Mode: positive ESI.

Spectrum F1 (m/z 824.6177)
184.073,1.9%|278.285,8.8% [C19H36N+]|296.292,1.1%|397.368,9.5% [C25H49O3+]|619.598,2.2%|626.623,5.5% [C43H80NO+ (loss of C4H7O7P)]|
641.585,2.5%|644.633,20.3% [C43H82NO2+ (loss of C4H5O6P)]|662.630,1.3%|662.654,1.9%|683.597,100.0% [C45H79O4+ (loss of C2H8NO4P)]|765.581,14.9% [C45H82O7P+ (loss of C2H5NO)]|
806.687,44.7%
Call: Level 3: PE 42:4 | C47H86NO8P | [M+H]+. tR 484 s.

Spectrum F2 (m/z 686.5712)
201.164,1.1%|211.148,1.3%|213.163,1.0%|215.177,1.3%|223.148,1.2%|227.180,2.2%|
267.267,1.2%|269.228,1.7%|285.279,1.8%|293.228,7.0% [C22H29+]|311.237,12.7% [C22H31O+]|339.289,2.3%|
341.306,100.0% [C21H41O3+]|363.291,2.0%|385.274,19.6% [C25H37O3+]|651.535,15.0% [C43H71O4+ (loss of H2O + NH3)]|669.549,24.1% [C43H73O5+ (loss of NH3)]|686.573,68.8% [precursor]
Call: [M+NH4]+ of DG 18:0_22:6, C43H72O5 (rule-based lipid annotation). tR 478 s.

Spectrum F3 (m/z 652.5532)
219.212,1.4%|237.220,3.1% [C16H29O+]|265.254,2.1%|327.291,1.8%|328.294,2.8%|329.294,1.6%|
339.289,1.9%|353.269,35.9% [C21H37O4+]|355.284,9.4% [C21H39O4+]|379.286,5.0% [C23H39O4+]|381.300,66.0% [C23H41O4+]|409.333,1.7%|
547.475,4.8% [C35H63O4+ (loss of C4H11NO2)]|575.503,26.4% [C37H67O4+ (loss of C2H7NO2)]|617.536,8.1% [C39H71NO4+•]|634.618,3.8%|635.543,4.6%|652.553,100.0% [precursor]
Call: C39H74NO6+; most likely C39H70O6 as [M+NH4]+. No structure assigned. tR 483 s.

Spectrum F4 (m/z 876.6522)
184.074,36.4% [C5H15NO4P+]|449.408,3.4%|577.522,33.8%|603.511,3.6%|603.540,18.7%|605.544,2.9%|
691.659,5.9% [C45H87O4+ (loss of C6H4NO4P)]|735.623,100.0%|789.601,2.1%|789.632,5.0%|817.699,2.8%|818.669,76.0%|
846.692,3.2%|859.626,3.3%
Call: The ion is C51H91NO8P+. tR 487 s.

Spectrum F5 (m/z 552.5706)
240.269,4.8% [C16H34N+]|258.281,0.6%|264.269,1.4%|268.300,31.5% [C18H38N+]|284.293,10.6% [C18H38NO+]|286.312,4.5% [C18H40NO+]|
312.328,1.6% [C20H42NO+]|534.564,35.3% [C36H72NO+ (loss of H2O)]|552.573,100.0% [precursor]
Call: C36H74NO2+; most likely C36H73NO2 as [M+H]+. No structure assigned. tR 480 s.
Possible structures for C36H73NO2 [M+H]+ (probability): 0.30 N-[(2S,3R)-3-hydroxyoctadecan-2-yl]octadecanamide, CCCCCCCCCCCCCCCCCC(=O)NC(C)C(O)CCCCCCCCCCCCCCC; 0.04 N-(12-hydroxyoctadecyl)octadecanamide, CCCCCCCCCCCCCCCCCC(=O)NCCCCCCCCCCCC(O)CCCCCC; 0.66 other

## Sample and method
Sample origin: Homo sapiens
Study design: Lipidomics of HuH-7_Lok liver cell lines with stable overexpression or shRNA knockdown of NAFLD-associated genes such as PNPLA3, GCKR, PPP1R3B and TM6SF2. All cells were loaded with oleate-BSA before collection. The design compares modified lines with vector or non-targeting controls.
Dose: 200 µM oleate for 24 h
Material: HuH-7_Lok liver cell line cells
Treatment: BSA-oleate
Medium: delipidated serum DMEM
Genotype: non-targeting shRNA control
Strain: HuH-7_Lok
Dataset: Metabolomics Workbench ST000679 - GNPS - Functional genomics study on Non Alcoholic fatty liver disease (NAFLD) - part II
Tags: Metabolomics Workbench, ST000679, MS analysis
